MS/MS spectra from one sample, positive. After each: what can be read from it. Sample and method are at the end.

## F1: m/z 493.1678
mz 85.029 intens 2
mz 140.068 intens 7
mz 205.047 intens 100 = C9H10NaO4+
mz 206.051 intens 6
mz 266.076 intens 12
mz 267.082 intens 3
mz 493.168 intens 84 = C22H30NaO11+ (precursor)
Call: Ion C22H30NaO11+, likely [M+Na]+ of C22H30O11; structure open. Eluted at 102 s.
Candidates for C22H30O11 [M+Na]+, with the chance of each: COc1cc(C(O)C(CO)Oc2c(OC)cc(C(O)C(O)CO)cc2OC)cc(OC)c1O (in silico): 18%; other: 82%

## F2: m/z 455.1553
mz 57.034 intens 4 = C3H5O+
mz 71.049 intens 40 = C4H7O+
mz 75.044 intens 3
mz 83.049 intens 3
mz 85.029 intens 63 = C4H5O2+
mz 97.028 intens 2
mz 129.055 intens 16 = C6H9O3+
mz 140.068 intens 4
mz 147.044 intens 100 = C9H7O2+
mz 148.047 intens 9
mz 165.055 intens 3
mz 309.096 intens 9 = C15H17O7+
mz 447.348 intens 3
Call: Composition C21H27O11+; not identified further. Eluted at 105 s.

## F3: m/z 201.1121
mz 79.054 intens 18 = C6H7+
mz 81.070 intens 63 = C6H9+
mz 93.070 intens 27 = C7H9+
mz 95.086 intens 25 = C7H11+
mz 109.101 intens 34 = C8H13+
mz 119.086 intens 37 = C9H11+
mz 121.101 intens 21
mz 123.080 intens 31 = C8H11O+
mz 128.951 intens 17
mz 137.096 intens 100 = C9H13O+
mz 139.112 intens 22 = C9H15O+
mz 165.091 intens 46 = C10H13O2+
mz 183.102 intens 83 = C10H15O3+
mz 201.112 intens 68 = C10H17O4+ (precursor)
Call: Composition C10H17O4+; not identified further. Eluted at 105 s.

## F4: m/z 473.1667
mz 71.050 intens 11 = C4H7O+
mz 85.028 intens 16 = C4H5O2+
mz 97.029 intens 2
mz 129.055 intens 5 = C6H9O3+
mz 140.068 intens 9
mz 147.044 intens 100 = C9H7O2+
mz 148.048 intens 9
mz 165.055 intens 5 = C9H9O3+
mz 309.096 intens 5 = C15H17O7+
Call: Ion C21H29O12+, likely [M+H]+ of C21H28O12; structure open. Eluted at 106 s.

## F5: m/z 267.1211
mz 79.054 intens 11 = C6H7+
mz 105.034 intens 77 = C7H5O+
mz 107.049 intens 9 = C7H7O+
mz 109.065 intens 8 = C7H9O+
mz 125.060 intens 8 = C7H9O2+
mz 130.086 intens 10
mz 199.064 intens 15
mz 217.075 intens 8
mz 221.081 intens 8
mz 243.054 intens 34
mz 249.076 intens 8
mz 249.111 intens 9 = C12H18NaO4+
mz 261.065 intens 9
mz 267.120 intens 100 = C12H20NaO5+ (precursor)
Call: Composition C12H20NaO5+; not identified further. Another ion of the same compound would help confirm this. Eluted at 109 s.

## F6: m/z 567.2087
mz 55.897 intens 4
mz 140.068 intens 8
mz 205.047 intens 100 = C9H10NaO4+
mz 206.051 intens 6
mz 292.263 intens 5
mz 293.099 intens 27 = C13H18NaO6+
mz 307.115 intens 12 = C14H20NaO6+
mz 567.207 intens 48 = C25H36NaO13+ (precursor)
Call: Ion C25H36NaO13+, likely [M+Na]+ of C25H36O13; structure open. Eluted at 110 s.

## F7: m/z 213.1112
mz 67.055 intens 17 = C5H7+
mz 93.070 intens 17 = C7H9+
mz 107.086 intens 24 = C8H11+
mz 111.044 intens 54 = C6H7O2+
mz 121.101 intens 32
mz 125.096 intens 16 = C8H13O+
mz 131.086 intens 37 = C10H11+
mz 149.096 intens 100 = C10H13O+
mz 153.091 intens 32 = C9H13O2+
mz 159.081 intens 15 = C11H11O+
mz 167.107 intens 21 = C10H15O2+
mz 177.091 intens 52 = C11H13O2+
mz 195.102 intens 29 = C11H15O3+
mz 213.111 intens 25 = C11H17O4+ (precursor)
Call: Composition C11H17O4+; not identified further. Eluted at 110 s.

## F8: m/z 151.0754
mz 67.055 intens 6 = C5H7+
mz 79.054 intens 8 = C6H7+
mz 81.070 intens 7 = C6H9+
mz 93.070 intens 4
mz 95.049 intens 4 = C6H7O+
mz 95.086 intens 16 = C7H11+
mz 105.070 intens 22 = C8H9+
mz 107.049 intens 4
mz 107.086 intens 3
mz 109.065 intens 4 = C7H9O+
mz 123.080 intens 100 = C8H11O+
mz 124.084 intens 10
mz 133.065 intens 5 = C9H9O+
mz 151.075 intens 13 = C9H11O2+ (precursor)
Call: Composition C9H11O2+; not identified further. Eluted at 110 s.

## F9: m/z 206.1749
mz 69.070 intens 4
mz 70.065 intens 6 = C4H8N+
mz 72.045 intens 5 = C3H6NO+
mz 95.086 intens 11 = C7H11+
mz 112.112 intens 35 = C7H14N+
mz 128.143 intens 41 = C8H18N+
mz 129.147 intens 4
mz 130.123 intens 49 = C7H16NO+
mz 131.126 intens 4
mz 139.112 intens 4
mz 147.081 intens 6
mz 156.138 intens 100 = C9H18NO+
mz 157.142 intens 11
mz 174.149 intens 6 = C9H20NO2+
Call: Ion C10H24NO3+, likely [M+H]+ of C10H23NO3; structure open. Eluted at 111 s.

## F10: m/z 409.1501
mz 125.060 intens 27 = C7H9O2+
mz 137.060 intens 55 = C8H9O2+
mz 149.060 intens 14 = C9H9O2+
mz 151.039 intens 100 = C8H7O3+
mz 152.043 intens 12
mz 153.055 intens 47 = C8H9O3+
mz 161.059 intens 15 = C10H9O2+
mz 165.054 intens 15 = C9H9O3+
mz 167.070 intens 15 = C9H11O3+
mz 178.062 intens 36
mz 179.070 intens 16 = C10H11O3+
mz 195.065 intens 26 = C10H11O4+
mz 196.073 intens 24
mz 203.071 intens 14 = C12H11O3+
Call: Ion C20H25O9+, likely [M+H]+ of C20H24O9; structure open. Eluted at 113 s.
Candidates for C20H24O9 [M+H]+, with the chance of each: COc1cc(C(=O)C(CO)Oc2ccc(C(O)C(O)CO)cc2OC)ccc1O (in silico): 14%; other: 86%

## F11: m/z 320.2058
mz 60.045 intens 100 = C2H6NO+
mz 81.034 intens 29 = C5H5O+
mz 81.070 intens 28 = C6H9+
mz 107.049 intens 27 = C7H7O+
mz 123.080 intens 17 = C8H11O+
mz 130.086 intens 27 = C6H12NO2+
mz 149.097 intens 26 = C10H13O+
mz 193.123 intens 29 = C12H17O2+
mz 211.133 intens 39 = C12H19O3+
mz 234.150 intens 51 = C14H20NO2+
mz 270.169 intens 43 = C14H24NO4+
mz 288.180 intens 39 = C14H26NO5+
mz 302.196 intens 38 = C15H28NO5+
mz 320.207 intens 33 = C15H30NO6+ (precursor)
Call: Ion formula probably C15H30NO6+. Another ion of the same compound would help confirm this. Eluted at 114 s.

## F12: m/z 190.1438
mz 56.050 intens 76 = C3H6N+
mz 58.029 intens 81 = C2H4NO+
mz 71.086 intens 20 = C5H11+
mz 72.045 intens 100 = C3H6NO+
mz 74.060 intens 27 = C3H8NO+
mz 84.045 intens 56 = C4H6NO+
mz 84.081 intens 70 = C5H10N+
mz 85.029 intens 22 = C4H5O2+
mz 102.055 intens 20 = C4H8NO2+
mz 110.097 intens 14 = C7H12N+
mz 128.107 intens 19 = C7H14NO+
mz 129.115 intens 32
mz 167.977 intens 16
mz 190.144 intens 24 = C9H20NO3+ (precursor)
Call: Ion C9H20NO3+, likely [M+H]+ of C9H19NO3; structure open. Eluted at 116 s.

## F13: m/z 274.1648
mz 57.034 intens 9 = C3H5O+
mz 73.029 intens 10 = C3H5O2+
mz 105.070 intens 14 = C8H9+
mz 107.086 intens 8 = C8H11+
mz 133.065 intens 66 = C9H9O+
mz 135.080 intens 7 = C9H11O+
mz 137.060 intens 100 = C8H9O2+
mz 138.063 intens 8
mz 163.075 intens 12 = C10H11O2+
mz 165.091 intens 56 = C10H13O2+
mz 175.075 intens 10 = C11H11O2+
mz 181.086 intens 15 = C10H13O3+
mz 183.102 intens 22 = C10H15O3+
mz 257.139 intens 13 = C13H21O5+
Call: Composition C13H24NO5+; not identified further. Eluted at 117 s.

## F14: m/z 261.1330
mz 74.097 intens 26
mz 81.070 intens 27 = C6H9+
mz 95.086 intens 68 = C7H11+
mz 105.070 intens 20 = C8H9+
mz 123.080 intens 100 = C8H11O+
mz 133.101 intens 24
mz 141.091 intens 28 = C8H13O2+
mz 151.075 intens 40 = C9H11O2+
mz 159.102 intens 28 = C8H15O3+
mz 161.096 intens 27 = C11H13O+
mz 179.107 intens 24 = C11H15O2+
mz 189.091 intens 20 = C12H13O2+
mz 215.059 intens 23
mz 243.123 intens 78 = C12H19O5+
Call: Ion C12H21O6+, likely [M+H]+ of C12H20O6; structure open. Eluted at 119 s.

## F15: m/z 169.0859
mz 55.018 intens 4 = C3H3O+
mz 67.055 intens 10 = C5H7+
mz 79.054 intens 29 = C6H7+
mz 81.070 intens 41 = C6H9+
mz 95.086 intens 100 = C7H11+
mz 96.089 intens 9
mz 105.070 intens 24 = C8H9+
mz 109.065 intens 8 = C7H9O+
mz 123.080 intens 86 = C8H11O+
mz 124.084 intens 9
mz 125.060 intens 4 = C7H9O2+
mz 141.091 intens 4 = C8H13O2+
mz 151.075 intens 19 = C9H11O2+
mz 169.086 intens 11 = C9H13O3+ (precursor)
Call: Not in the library, but it fragments like Terrein (CCCC1CC(=O)C(=O)C1=O) offset by +14.0157 = +CH2. (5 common, 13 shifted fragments) Ion C9H13O3+, neutral C9H12O3. Reads as one more CH2 (methylated form or homolog). The scaffold is a hypothesis. Eluted at 120 s.

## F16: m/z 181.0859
mz 56.965 intens 23
mz 67.055 intens 28 = C5H7+
mz 79.054 intens 29 = C6H7+
mz 93.070 intens 52 = C7H9+
mz 107.086 intens 39 = C8H11+
mz 111.080 intens 37 = C7H11O+
mz 117.070 intens 25 = C9H9+
mz 121.065 intens 43 = C8H9O+
mz 121.101 intens 21
mz 135.080 intens 100 = C9H11O+
mz 139.075 intens 42 = C8H11O2+
mz 153.091 intens 61 = C9H13O2+
mz 163.075 intens 59 = C10H11O2+
mz 181.086 intens 61 = C10H13O3+ (precursor)
Call: Composition C10H13O3+; not identified further. Eluted at 120 s.

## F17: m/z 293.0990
mz 79.055 intens 2 = C6H7+
mz 85.029 intens 2 = C4H5O2+
mz 93.070 intens 2 = C7H9+
mz 97.065 intens 2 = C6H9O+
mz 105.070 intens 2 = C8H9+
mz 111.044 intens 2 = C6H7O2+
mz 121.065 intens 2 = C8H9O+
mz 123.080 intens 2 = C8H11O+
mz 139.076 intens 2 = C8H11O2+
mz 147.044 intens 2 = C9H7O2+
mz 175.076 intens 2 = C11H11O2+
mz 177.091 intens 2 = C11H13O2+
mz 265.036 intens 2
mz 293.100 intens 100 = C13H18NaO6+ (precursor)
Call: Composition C13H18NaO6+; not identified further. Another ion of the same compound would help confirm this. Eluted at 121 s.

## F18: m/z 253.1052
mz 95.060 intens 7
mz 96.044 intens 5
mz 105.070 intens 8 = C8H9+
mz 137.060 intens 11 = C8H9O2+
mz 151.075 intens 7 = C9H11O2+
mz 161.060 intens 10 = C10H9O2+
mz 175.076 intens 7 = C11H11O2+
mz 179.070 intens 29 = C10H11O3+
mz 187.076 intens 7
mz 205.086 intens 7
mz 209.045 intens 10
mz 223.097 intens 13
mz 235.096 intens 12 = C11H16NaO4+
mz 253.105 intens 100 = C11H18NaO5+ (precursor)
Call: Composition C11H18NaO5+; not identified further. Another ion of the same compound would help confirm this. Eluted at 123 s.

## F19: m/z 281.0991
mz 81.070 intens 4 = C6H9+
mz 91.054 intens 4 = C7H7+
mz 95.049 intens 4 = C6H7O+
mz 95.086 intens 4 = C7H11+
mz 96.045 intens 7
mz 151.039 intens 5 = C8H7O3+
mz 181.086 intens 11 = C10H13O3+
mz 221.081 intens 4 = C12H13O4+
mz 229.075 intens 5
mz 239.058 intens 5
mz 257.070 intens 5
mz 263.091 intens 6 = C12H16NaO5+
mz 263.126 intens 4
mz 281.100 intens 100 = C12H18NaO6+ (precursor)
Call: Composition C12H18NaO6+; not identified further. Another ion of the same compound would help confirm this. Eluted at 124 s.

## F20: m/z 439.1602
mz 95.049 intens 13 = C6H7O+
mz 97.029 intens 5 = C5H5O2+
mz 123.044 intens 48 = C7H7O2+
mz 140.047 intens 9
mz 140.069 intens 6
mz 151.039 intens 24 = C8H7O3+
mz 155.070 intens 53 = C8H11O3+
mz 157.050 intens 5 = C7H9O4+
mz 167.070 intens 29 = C9H11O3+
mz 179.071 intens 6 = C10H11O3+
mz 183.065 intens 100 = C9H11O4+
mz 184.069 intens 10
mz 195.065 intens 7 = C10H11O4+
mz 225.075 intens 10 = C11H13O5+
Call: Ion C21H27O10+, likely [M+H]+ of C21H26O10; structure open. Eluted at 125 s.
Candidates for C21H26O10 [M+H]+, with the chance of each: COc1cc(C(O)C(CO)Oc2c(OC)cc(C(=O)CO)cc2OC)cc(OC)c1O (in silico): 19%; other: 81%

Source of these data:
Organism or sample type: Mus musculus
Instrument: Q Exactive
Study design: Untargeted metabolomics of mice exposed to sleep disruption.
Preparation in this study: C18 reversed-phase UHPLC with Thermo Q Exactive, positive polarity LC-MS/MS.
Sample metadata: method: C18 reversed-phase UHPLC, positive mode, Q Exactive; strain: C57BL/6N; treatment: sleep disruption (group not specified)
Title: ONR MouseStudy
